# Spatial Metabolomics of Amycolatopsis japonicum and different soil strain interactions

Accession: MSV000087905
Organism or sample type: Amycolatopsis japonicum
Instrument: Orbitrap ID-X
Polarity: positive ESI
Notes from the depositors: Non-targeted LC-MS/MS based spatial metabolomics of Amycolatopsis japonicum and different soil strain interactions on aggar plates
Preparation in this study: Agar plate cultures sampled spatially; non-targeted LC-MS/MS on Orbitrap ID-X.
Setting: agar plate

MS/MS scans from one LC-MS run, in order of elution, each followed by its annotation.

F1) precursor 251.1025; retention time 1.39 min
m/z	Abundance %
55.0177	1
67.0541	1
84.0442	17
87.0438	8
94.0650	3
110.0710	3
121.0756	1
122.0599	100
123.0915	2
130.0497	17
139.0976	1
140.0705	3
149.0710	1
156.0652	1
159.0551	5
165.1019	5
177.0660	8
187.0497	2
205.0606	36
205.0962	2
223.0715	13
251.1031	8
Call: Composition C12H15N2O4+; not identified further.

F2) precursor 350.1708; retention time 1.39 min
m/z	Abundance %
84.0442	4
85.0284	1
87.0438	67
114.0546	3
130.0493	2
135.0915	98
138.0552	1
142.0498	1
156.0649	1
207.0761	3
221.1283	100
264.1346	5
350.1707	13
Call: Best ion formula, uncertain: C17H24N3O5+. This ion alone may not settle the call.

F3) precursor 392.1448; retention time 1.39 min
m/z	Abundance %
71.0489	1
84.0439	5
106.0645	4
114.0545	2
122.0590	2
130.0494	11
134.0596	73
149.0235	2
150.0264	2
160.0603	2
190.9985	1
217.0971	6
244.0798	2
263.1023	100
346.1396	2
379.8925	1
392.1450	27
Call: Best formula C18H21N3O7 as [M+H]+; not identified further.

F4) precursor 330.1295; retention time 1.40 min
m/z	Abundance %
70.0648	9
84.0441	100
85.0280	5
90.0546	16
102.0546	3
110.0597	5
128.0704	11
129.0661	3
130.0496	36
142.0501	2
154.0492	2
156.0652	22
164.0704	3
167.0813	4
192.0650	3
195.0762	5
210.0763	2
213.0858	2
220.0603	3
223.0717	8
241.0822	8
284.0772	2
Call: Composition C13H20N3O7+; not identified further. Class: Carboxylic acids and derivatives.

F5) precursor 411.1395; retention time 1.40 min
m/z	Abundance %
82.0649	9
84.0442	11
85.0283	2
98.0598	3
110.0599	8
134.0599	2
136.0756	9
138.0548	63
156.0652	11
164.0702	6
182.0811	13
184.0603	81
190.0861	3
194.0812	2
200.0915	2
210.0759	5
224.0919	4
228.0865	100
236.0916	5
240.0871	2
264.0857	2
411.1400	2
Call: Ion C18H23N2O9+; neutral C18H22N2O9, RDBE 9; structure open.

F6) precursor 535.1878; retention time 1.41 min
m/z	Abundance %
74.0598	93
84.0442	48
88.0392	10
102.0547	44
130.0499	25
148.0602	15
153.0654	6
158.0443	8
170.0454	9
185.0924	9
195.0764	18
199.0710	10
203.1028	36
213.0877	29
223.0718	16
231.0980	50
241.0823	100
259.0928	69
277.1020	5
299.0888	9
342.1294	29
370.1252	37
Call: Ion C20H31N4O13+, likely [M+H]+ of C20H30N4O13; structure open.

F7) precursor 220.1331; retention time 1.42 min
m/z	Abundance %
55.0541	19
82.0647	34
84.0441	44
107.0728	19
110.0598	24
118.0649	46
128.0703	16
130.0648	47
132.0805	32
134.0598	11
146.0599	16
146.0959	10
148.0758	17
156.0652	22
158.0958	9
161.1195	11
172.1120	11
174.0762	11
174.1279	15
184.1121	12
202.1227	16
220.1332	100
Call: Ion C13H18NO2+, likely [M+H]+ of C13H17NO2; structure open.

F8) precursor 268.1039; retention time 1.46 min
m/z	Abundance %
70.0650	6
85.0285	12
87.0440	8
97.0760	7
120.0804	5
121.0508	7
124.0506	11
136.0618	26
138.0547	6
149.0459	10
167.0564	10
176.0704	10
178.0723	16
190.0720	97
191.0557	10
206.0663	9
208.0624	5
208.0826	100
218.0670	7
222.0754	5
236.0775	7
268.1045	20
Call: Ion C10H14N5O4+, likely [M+H]+ of C10H13N5O4; structure open.

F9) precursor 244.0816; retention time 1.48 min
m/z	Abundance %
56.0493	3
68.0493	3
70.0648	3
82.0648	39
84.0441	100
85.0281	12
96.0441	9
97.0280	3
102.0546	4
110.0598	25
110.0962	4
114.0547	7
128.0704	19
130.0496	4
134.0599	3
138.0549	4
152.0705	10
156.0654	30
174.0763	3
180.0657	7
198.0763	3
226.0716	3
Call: Composition C10H14NO6+; not identified further.
Possible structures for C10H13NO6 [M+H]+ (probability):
  2-(2,6-dioxopiperidin-1-yl)pentanedioic acid, O=C(O)CCC(C(=O)O)N1C(=O)CCCC1=O 0.11
  other 0.89

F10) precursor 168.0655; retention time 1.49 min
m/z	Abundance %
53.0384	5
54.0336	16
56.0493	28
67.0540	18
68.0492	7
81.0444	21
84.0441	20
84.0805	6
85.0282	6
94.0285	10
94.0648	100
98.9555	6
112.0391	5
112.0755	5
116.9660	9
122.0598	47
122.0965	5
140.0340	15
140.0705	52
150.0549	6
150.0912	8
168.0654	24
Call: Composition C8H10NO3+; not identified further.

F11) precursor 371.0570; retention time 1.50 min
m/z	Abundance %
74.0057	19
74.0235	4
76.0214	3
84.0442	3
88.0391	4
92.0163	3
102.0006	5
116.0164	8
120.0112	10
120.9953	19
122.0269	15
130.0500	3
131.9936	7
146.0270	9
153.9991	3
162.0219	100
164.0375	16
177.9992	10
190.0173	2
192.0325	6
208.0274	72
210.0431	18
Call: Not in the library, but it fragments like N,N'-Diacetyl-L-cystine (CC(=O)NC(CSSCC(NC(C)=O)C(=O)O)C(=O)O) offset by +46.0055 = +CH2O2. Ion C11H19N2O8S2+, neutral C11H18N2O8S2. The link is tentative.

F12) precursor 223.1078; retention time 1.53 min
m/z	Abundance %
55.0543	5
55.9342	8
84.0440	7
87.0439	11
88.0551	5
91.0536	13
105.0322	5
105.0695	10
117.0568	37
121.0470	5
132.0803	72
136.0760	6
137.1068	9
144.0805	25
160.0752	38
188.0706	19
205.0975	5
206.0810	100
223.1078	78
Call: Composition C11H15N2O3+; not identified further.
